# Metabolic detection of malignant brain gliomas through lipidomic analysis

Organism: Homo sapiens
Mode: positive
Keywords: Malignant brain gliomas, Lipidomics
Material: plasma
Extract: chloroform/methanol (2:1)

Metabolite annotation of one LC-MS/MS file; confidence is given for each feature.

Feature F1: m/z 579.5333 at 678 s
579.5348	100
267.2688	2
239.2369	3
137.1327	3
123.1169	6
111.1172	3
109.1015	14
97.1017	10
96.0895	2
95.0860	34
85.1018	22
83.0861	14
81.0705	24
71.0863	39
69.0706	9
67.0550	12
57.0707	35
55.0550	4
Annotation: Composition C37H71O4+; not identified further. Confidence 1.00.
Peak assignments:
  55.0550 C4H7+
  57.0707 C4H9+
  67.0550 C5H7+
  69.0706 C5H9+
  71.0863 C5H11+
  81.0705 C6H9+
  83.0861 C6H11+
  85.1018 C6H13+
  95.0860 C7H11+
  97.1017 C7H13+
  109.1015 C8H13+
  111.1172 C8H15+
  123.1169 C9H15+
  137.1327 C10H17+
  239.2369 C16H31O+
  267.2688 C18H35O+
  579.5348 precursor

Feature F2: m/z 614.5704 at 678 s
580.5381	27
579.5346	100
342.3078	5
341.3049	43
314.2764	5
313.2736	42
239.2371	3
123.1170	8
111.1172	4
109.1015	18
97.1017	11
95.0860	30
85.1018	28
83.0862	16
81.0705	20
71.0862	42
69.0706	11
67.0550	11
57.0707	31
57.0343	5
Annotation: Lipid: DG 16:0_18:0 (C37H72O5, [M+NH4]+).
Peak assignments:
  57.0343 C3H5O+
  57.0707 C4H9+
  67.0550 C5H7+
  69.0706 C5H9+
  71.0862 C5H11+
  81.0705 C6H9+
  83.0862 C6H11+
  85.1018 C6H13+
  95.0860 C7H11+
  97.1017 C7H13+
  109.1015 C8H13+
  111.1172 C8H15+
  123.1170 C9H15+
  313.2736 C19H37O3+
  341.3049 C21H41O3+
  579.5346 C37H71O4+

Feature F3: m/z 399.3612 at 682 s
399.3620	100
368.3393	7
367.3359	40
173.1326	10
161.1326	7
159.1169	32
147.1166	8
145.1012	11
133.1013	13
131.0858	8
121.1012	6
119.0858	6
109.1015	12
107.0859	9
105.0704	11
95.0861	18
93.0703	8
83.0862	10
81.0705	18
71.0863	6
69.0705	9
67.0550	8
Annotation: Composition C28H47O+; not identified further. Class: Steroids and steroid derivatives. Confidence 0.99.
Peak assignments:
  67.0550 C5H7+
  69.0705 C5H9+
  71.0863 C5H11+
  81.0705 C6H9+
  83.0862 C6H11+
  93.0703 C7H9+
  95.0861 C7H11+
  105.0704 C8H9+
  107.0859 C8H11+
  109.1015 C8H13+
  119.0858 C9H11+
  121.1012 C9H13+
  131.0858 C10H11+
  133.1013 C10H13+
  145.1012 C11H13+
  147.1166 C11H15+
  159.1169 C12H15+
  161.1326 C12H17+
  173.1326 C13H17+
  367.3359 C27H43+
  399.3620 precursor

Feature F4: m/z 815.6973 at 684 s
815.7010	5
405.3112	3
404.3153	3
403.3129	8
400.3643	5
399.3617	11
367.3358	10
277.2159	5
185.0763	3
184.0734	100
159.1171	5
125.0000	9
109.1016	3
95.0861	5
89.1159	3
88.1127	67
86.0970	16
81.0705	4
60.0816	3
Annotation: Level 3: SM 42:1;O2 | C47H95N2O6P | [M+H]+.
Peak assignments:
  86.0970 C5H12N+
  88.1127 C5H14N+
  95.0861 C7H11+
  159.1171 C12H15+
  277.2159 C18H29O2+
  815.7010 precursor

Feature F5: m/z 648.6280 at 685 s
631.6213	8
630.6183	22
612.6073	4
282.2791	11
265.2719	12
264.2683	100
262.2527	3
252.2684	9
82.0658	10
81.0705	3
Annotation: Fragments are those of a ceramide. Mass fits Cer 18:1;O2/24:1, C42H81NO3, as [M+H]+. Double-bond positions are not determined.
Peak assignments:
  82.0658 C5H8N+
  252.2684 C17H34N+
  264.2683 C18H34N+
  282.2791 C18H36NO+
  612.6073 C42H78NO+
  630.6183 C42H80NO2+
